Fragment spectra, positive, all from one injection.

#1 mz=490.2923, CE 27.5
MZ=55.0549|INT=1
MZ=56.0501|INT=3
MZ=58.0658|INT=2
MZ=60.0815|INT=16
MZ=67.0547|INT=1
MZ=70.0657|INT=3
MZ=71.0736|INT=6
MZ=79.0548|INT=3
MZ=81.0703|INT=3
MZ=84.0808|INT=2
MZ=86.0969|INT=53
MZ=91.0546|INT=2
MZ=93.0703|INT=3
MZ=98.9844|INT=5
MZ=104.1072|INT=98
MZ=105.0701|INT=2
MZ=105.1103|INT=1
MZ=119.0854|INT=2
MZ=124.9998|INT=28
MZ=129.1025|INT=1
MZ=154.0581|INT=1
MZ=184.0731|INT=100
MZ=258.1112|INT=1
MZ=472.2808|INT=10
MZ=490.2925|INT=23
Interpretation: lysophosphatidylcholine; LPC 16:3; C24H44NO7P; [M+H]+.
Peak assignments: 60.0815 = C3H10N+; 86.0969 = C5H12N+; 98.9844 = H4O4P+; 104.1072 = C5H14NO+; 124.9998 = C2H6O4P+; 184.0731 = C5H15NO4P+; 490.2925 = C24H45NO7P+ precursor

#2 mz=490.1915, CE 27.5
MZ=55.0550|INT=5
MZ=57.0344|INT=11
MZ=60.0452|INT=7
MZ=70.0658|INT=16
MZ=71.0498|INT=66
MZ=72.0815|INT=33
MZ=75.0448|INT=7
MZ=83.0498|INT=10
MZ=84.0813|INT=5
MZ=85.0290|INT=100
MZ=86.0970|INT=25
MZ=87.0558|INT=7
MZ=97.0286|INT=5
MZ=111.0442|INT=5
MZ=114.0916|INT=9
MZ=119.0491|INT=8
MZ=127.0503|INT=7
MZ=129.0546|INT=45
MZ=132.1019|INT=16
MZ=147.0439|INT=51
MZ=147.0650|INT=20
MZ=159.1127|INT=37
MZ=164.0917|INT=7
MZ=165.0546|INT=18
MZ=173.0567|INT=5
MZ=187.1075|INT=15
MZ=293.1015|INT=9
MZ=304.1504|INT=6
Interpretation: Composition C21H32NO12+; not identified further.
Peak assignments: 55.0550 = C4H7+; 57.0344 = C3H5O+; 71.0498 = C4H7O+; 75.0448 = C3H7O2+; 83.0498 = C5H7O+; 85.0290 = C4H5O2+; 97.0286 = C5H5O2+; 111.0442 = C6H7O2+; 119.0491 = C8H7O+; 129.0546 = C6H9O3+; 147.0439 = C9H7O2+; 147.0650 = C6H11O4+; 164.0917 = C6H14NO4+; 165.0546 = C9H9O3+; 293.1015 = C15H17O6+

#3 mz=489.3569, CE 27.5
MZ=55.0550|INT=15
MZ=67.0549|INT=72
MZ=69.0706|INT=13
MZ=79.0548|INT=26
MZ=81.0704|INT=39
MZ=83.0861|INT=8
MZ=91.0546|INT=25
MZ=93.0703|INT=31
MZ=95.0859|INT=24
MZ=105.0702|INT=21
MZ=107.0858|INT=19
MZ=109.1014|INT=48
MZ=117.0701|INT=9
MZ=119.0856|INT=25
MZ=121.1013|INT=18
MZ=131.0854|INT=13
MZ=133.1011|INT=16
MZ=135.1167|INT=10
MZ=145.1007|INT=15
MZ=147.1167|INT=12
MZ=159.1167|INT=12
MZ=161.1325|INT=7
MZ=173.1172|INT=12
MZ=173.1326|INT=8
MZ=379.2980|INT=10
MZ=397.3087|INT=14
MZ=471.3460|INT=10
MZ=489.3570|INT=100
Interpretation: Composition C30H49O5+; not identified further.
Peak assignments: 55.0550 = C4H7+; 67.0549 = C5H7+; 69.0706 = C5H9+; 79.0548 = C6H7+; 81.0704 = C6H9+; 83.0861 = C6H11+; 91.0546 = C7H7+; 93.0703 = C7H9+; 95.0859 = C7H11+; 105.0702 = C8H9+; 107.0858 = C8H11+; 109.1014 = C8H13+; 117.0701 = C9H9+; 119.0856 = C9H11+; 121.1013 = C9H13+; 131.0854 = C10H11+; 133.1011 = C10H13+; 135.1167 = C10H15+; 145.1007 = C11H13+; 147.1167 = C11H15+; 159.1167 = C12H15+; 161.1325 = C12H17+; 173.1172 = C9H17O3+; 173.1326 = C13H17+; 471.3460 = C30H47O4+ loss of H2O; 489.3570 = C30H49O5+ precursor

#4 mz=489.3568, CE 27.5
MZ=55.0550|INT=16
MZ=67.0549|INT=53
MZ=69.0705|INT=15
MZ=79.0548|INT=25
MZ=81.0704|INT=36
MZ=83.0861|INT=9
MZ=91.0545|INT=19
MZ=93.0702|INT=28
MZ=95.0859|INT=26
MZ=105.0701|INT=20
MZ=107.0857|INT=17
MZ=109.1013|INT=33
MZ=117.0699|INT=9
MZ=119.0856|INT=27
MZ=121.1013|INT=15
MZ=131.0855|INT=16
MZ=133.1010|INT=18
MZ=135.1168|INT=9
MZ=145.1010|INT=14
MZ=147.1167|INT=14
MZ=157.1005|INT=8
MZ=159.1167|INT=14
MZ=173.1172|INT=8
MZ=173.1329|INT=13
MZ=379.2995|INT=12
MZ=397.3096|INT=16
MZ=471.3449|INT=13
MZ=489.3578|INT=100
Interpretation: Composition C30H49O5+; not identified further.
Peak assignments: 55.0550 = C4H7+; 67.0549 = C5H7+; 69.0705 = C5H9+; 79.0548 = C6H7+; 81.0704 = C6H9+; 83.0861 = C6H11+; 91.0545 = C7H7+; 93.0702 = C7H9+; 95.0859 = C7H11+; 105.0701 = C8H9+; 107.0857 = C8H11+; 109.1013 = C8H13+; 117.0699 = C9H9+; 119.0856 = C9H11+; 121.1013 = C9H13+; 131.0855 = C10H11+; 133.1010 = C10H13+; 135.1168 = C10H15+; 145.1010 = C11H13+; 147.1167 = C11H15+; 157.1005 = C12H13+; 159.1167 = C12H15+; 173.1172 = C9H17O3+; 173.1329 = C13H17+; 379.2995 = C27H39O+; 397.3096 = C27H41O2+ loss of C3H8O3; 489.3578 = C30H49O5+ precursor

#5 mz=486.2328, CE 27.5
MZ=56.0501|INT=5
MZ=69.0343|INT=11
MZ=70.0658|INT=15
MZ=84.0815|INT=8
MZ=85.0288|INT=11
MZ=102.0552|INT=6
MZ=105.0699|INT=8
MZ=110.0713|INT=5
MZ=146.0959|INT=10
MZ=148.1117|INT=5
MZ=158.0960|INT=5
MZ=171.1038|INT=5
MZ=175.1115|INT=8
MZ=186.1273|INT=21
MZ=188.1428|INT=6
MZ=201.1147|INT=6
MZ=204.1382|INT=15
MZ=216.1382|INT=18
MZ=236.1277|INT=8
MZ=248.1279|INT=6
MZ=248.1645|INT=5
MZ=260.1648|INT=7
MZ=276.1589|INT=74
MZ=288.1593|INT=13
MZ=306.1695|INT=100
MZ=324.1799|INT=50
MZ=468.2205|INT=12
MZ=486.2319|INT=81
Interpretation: Composition C23H36NO10+; not identified further.
Peak assignments: 56.0501 = C3H6N+; 69.0343 = C4H5O+; 70.0658 = C4H8N+; 84.0815 = C5H10N+; 85.0288 = C4H5O2+; 102.0552 = C4H8NO2+; 105.0699 = C8H9+; 146.0959 = C10H12N+; 148.1117 = C10H14N+; 158.0960 = C11H12N+; 175.1115 = C12H15O+; 186.1273 = C13H16N+; 188.1428 = C13H18N+; 204.1382 = C13H18NO+; 216.1382 = C14H18NO+; 236.1277 = C13H18NO3+; 248.1279 = C14H18NO3+; 248.1645 = C15H22NO2+; 260.1648 = C16H22NO2+; 276.1589 = C16H22NO3+; 288.1593 = C17H22NO3+; 306.1695 = C17H24NO4+; 324.1799 = C17H26NO5+; 486.2319 = C23H36NO10+ precursor

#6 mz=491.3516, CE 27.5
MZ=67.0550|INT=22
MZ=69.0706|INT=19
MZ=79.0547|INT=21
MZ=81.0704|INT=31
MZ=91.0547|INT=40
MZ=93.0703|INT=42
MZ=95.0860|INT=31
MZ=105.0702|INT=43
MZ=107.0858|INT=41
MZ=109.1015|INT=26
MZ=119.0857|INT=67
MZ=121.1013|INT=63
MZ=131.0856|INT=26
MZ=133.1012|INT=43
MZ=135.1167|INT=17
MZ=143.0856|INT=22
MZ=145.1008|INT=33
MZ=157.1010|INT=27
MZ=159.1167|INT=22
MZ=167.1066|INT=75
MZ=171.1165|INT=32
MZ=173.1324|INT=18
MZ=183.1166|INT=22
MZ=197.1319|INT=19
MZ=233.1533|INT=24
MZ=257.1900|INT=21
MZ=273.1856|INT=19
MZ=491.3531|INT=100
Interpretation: Composition C33H47O3+; not identified further.
Peak assignments: 67.0550 = C5H7+; 69.0706 = C5H9+; 79.0547 = C6H7+; 81.0704 = C6H9+; 91.0547 = C7H7+; 93.0703 = C7H9+; 95.0860 = C7H11+; 105.0702 = C8H9+; 107.0858 = C8H11+; 109.1015 = C8H13+; 119.0857 = C9H11+; 121.1013 = C9H13+; 131.0856 = C10H11+; 133.1012 = C10H13+; 135.1167 = C10H15+; 143.0856 = C11H11+; 145.1008 = C11H13+; 157.1010 = C12H13+; 159.1167 = C12H15+; 167.1066 = C10H15O2+; 171.1165 = C13H15+; 173.1324 = C13H17+; 183.1166 = C14H15+; 197.1319 = C15H17+; 233.1533 = C15H21O2+; 257.1900 = C18H25O+; 273.1856 = C18H25O2+; 491.3531 = C33H47O3+ precursor

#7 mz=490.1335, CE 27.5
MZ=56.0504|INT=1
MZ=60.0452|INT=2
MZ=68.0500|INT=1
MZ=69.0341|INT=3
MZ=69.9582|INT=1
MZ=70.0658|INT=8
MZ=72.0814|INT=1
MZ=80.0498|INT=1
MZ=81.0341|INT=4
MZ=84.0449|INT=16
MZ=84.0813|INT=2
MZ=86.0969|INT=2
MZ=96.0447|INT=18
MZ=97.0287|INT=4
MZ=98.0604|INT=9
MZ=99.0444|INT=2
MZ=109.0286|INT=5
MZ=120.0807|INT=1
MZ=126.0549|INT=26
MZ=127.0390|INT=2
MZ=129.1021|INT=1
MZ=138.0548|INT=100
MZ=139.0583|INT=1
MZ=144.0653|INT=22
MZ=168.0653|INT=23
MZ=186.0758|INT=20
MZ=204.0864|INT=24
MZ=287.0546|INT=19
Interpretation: Likely formula C23H23NO11 ([M+H]+, ion C23H24NO11+).
Peak assignments: 70.0658 = C4H8N+; 84.0449 = C4H6NO+; 96.0447 = C5H6NO+; 98.0604 = C5H8NO+; 109.0286 = C6H5O2+; 126.0549 = C6H8NO2+; 138.0548 = C7H8NO2+; 144.0653 = C6H10NO3+; 168.0653 = C8H10NO3+; 186.0758 = C8H12NO4+; 204.0864 = C8H14NO5+; 287.0546 = C15H11O6+

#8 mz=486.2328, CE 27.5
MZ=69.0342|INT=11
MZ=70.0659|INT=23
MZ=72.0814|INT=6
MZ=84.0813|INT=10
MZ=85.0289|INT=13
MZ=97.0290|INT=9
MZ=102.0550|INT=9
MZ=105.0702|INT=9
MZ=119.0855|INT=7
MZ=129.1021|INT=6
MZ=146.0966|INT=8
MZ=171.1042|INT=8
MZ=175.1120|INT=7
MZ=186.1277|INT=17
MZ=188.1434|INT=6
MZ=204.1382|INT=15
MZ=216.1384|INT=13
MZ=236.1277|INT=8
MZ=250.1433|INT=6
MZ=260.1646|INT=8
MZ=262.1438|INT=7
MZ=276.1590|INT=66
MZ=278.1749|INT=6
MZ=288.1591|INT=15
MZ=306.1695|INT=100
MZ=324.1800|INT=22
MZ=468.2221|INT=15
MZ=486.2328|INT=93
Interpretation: Composition C23H36NO10+; not identified further.
Peak assignments: 69.0342 = C4H5O+; 70.0659 = C4H8N+; 72.0814 = C4H10N+; 84.0813 = C5H10N+; 85.0289 = C4H5O2+; 97.0290 = C5H5O2+; 102.0550 = C4H8NO2+; 105.0702 = C8H9+; 119.0855 = C9H11+; 146.0966 = C10H12N+; 175.1120 = C12H15O+; 186.1277 = C13H16N+; 188.1434 = C13H18N+; 204.1382 = C13H18NO+; 216.1384 = C14H18NO+; 236.1277 = C13H18NO3+; 250.1433 = C14H20NO3+; 260.1646 = C16H22NO2+; 262.1438 = C15H20NO3+; 276.1590 = C16H22NO3+; 278.1749 = C16H24NO3+; 288.1591 = C17H22NO3+; 306.1695 = C17H24NO4+; 324.1800 = C17H26NO5+; 468.2221 = C23H34NO9+ loss of H2O; 486.2328 = C23H36NO10+ precursor

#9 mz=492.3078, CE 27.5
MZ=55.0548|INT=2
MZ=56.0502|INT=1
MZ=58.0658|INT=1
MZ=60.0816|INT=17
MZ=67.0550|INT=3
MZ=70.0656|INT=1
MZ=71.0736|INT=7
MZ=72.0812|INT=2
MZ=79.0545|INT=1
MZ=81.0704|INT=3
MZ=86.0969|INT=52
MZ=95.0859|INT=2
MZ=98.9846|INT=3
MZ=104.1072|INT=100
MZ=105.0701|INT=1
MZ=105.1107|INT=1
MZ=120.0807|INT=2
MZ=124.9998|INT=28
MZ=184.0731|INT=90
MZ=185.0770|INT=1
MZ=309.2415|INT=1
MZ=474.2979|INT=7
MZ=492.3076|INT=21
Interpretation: [M+H]+ of LPC 16:2, C24H46NO7P (rule-based lipid annotation).
Peak assignments: 60.0816 = C3H10N+; 86.0969 = C5H12N+; 104.1072 = C5H14NO+; 124.9998 = C2H6O4P+; 184.0731 = C5H15NO4P+; 474.2979 = C24H45NO6P+ loss of H2O; 492.3076 = C24H47NO7P+ precursor

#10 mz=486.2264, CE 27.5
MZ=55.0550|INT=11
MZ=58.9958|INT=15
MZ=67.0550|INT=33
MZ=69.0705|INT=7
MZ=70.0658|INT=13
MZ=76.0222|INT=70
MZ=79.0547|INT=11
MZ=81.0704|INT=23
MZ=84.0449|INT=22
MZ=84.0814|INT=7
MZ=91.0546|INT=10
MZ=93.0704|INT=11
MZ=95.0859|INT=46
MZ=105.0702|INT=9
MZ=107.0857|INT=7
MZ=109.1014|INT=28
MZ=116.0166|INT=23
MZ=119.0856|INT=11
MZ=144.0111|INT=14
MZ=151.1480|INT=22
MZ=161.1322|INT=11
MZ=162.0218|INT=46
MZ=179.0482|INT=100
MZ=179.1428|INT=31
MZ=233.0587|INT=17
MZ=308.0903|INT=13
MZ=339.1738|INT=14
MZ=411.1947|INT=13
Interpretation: Likely formula C22H35N3O7S ([M+H]+, ion C22H36N3O7S+).
Possible structures for C22H35N3O7S [M+H]+ (probability): CCCCCCCC=CC=CC(=O)NC(CCC(=O)NC(CS)C(=O)NCC(=O)O)C(=O)O (in silico) (11%); CCCCCC=CC=CC(CC=O)SCC(NC(=O)CCC(N)C(=O)O)C(=O)NCC(=O)O (in silico) (3%); other (86%)
Peak assignments: 55.0550 = C4H7+; 58.9958 = C2H3S+; 67.0550 = C5H7+; 69.0705 = C5H9+; 70.0658 = C4H8N+; 76.0222 = C2H6NS+; 79.0547 = C6H7+; 81.0704 = C6H9+; 84.0449 = C4H6NO+; 84.0814 = C5H10N+; 91.0546 = C7H7+; 93.0704 = C7H9+; 95.0859 = C7H11+; 105.0702 = C8H9+; 107.0857 = C8H11+; 109.1014 = C8H13+; 116.0166 = C4H6NOS+; 119.0856 = C9H11+; 144.0111 = C5H6NO2S+; 151.1480 = C11H19+; 161.1322 = C12H17+; 162.0218 = C5H8NO3S+; 179.0482 = C5H11N2O3S+; 179.1428 = C12H19O+; 233.0587 = C8H13N2O4S+; 308.0903 = C15H16O7+•; 339.1738 = C17H27N2O3S+; 411.1947 = C20H31N2O5S+ loss of C2H5NO2

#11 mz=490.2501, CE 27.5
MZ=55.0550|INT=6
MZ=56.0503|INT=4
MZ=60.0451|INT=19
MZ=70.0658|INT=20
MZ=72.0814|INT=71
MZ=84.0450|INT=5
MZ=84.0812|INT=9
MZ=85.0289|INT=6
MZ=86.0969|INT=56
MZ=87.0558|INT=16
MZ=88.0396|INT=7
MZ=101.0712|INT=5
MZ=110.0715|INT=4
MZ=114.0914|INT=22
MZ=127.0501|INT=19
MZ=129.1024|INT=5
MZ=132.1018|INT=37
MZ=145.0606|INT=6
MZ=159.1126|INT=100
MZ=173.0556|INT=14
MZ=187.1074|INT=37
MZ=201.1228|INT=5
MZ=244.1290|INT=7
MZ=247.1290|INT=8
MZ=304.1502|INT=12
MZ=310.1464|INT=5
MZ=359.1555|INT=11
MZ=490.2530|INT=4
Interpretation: Likely formula C20H35N5O9 ([M+H]+, ion C20H36N5O9+).
Peak assignments: 55.0550 = C4H7+; 56.0503 = C3H6N+; 60.0451 = C2H6NO+; 70.0658 = C4H8N+; 72.0814 = C4H10N+; 84.0450 = C4H6NO+; 84.0812 = C5H10N+; 85.0289 = C4H5O2+; 86.0969 = C5H12N+; 87.0558 = C3H7N2O+; 88.0396 = C3H6NO2+; 101.0712 = C4H9N2O+; 114.0914 = C6H12NO+; 127.0501 = C5H7N2O2+; 129.1024 = C6H13N2O+; 132.1018 = C6H14NO2+; 145.0606 = C5H9N2O3+; 159.1126 = C7H15N2O2+; 173.0556 = C6H9N2O4+; 187.1074 = C8H15N2O3+; 201.1228 = C9H17N2O3+; 244.1290 = C10H18N3O4+; 247.1290 = C10H19N2O5+; 304.1502 = C12H22N3O6+; 359.1555 = C14H23N4O7+; 490.2530 = C20H36N5O9+ precursor

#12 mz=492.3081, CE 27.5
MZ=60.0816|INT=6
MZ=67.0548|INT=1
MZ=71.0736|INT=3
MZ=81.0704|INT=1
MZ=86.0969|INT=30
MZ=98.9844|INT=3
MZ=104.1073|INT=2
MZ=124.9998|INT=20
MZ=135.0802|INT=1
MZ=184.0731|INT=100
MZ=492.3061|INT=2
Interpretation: Level 3: LPC 16:2 | C24H46NO7P | [M+H]+.
Peak assignments: 60.0816 = C3H10N+; 86.0969 = C5H12N+; 124.9998 = C2H6O4P+; 184.0731 = C5H15NO4P+; 492.3061 = C24H47NO7P+ precursor

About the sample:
Source given for the study: Polygonatum cyrtonema
Acquired on: Q Exactive
Title: Reference metabolome of Polygonatum cyrtonema, several tissues, redundant spectra removed
